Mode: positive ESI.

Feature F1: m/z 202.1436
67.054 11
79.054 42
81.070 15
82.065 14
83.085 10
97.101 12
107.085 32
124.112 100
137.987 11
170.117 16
C10H20NO3+; most likely C10H19NO3 as [M+H]+. No structure assigned. Estimated probability 0.92. Elutes at 4.6 min.
Assigned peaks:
  67.054 = C5H7+
  79.054 = C6H7+
  81.070 = C6H9+
  82.065 = C5H8N+
  83.085 = C6H11+
  97.101 = C7H13+
  107.085 = C8H11+ loss of C2H9NO3
  124.112 = C8H14N+ loss of C2H6O3
  170.117 = C9H16NO2+ loss of CH4O

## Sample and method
Instrument: Q Exactive
This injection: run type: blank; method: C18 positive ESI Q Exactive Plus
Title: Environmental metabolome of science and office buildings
Keywords: built environment
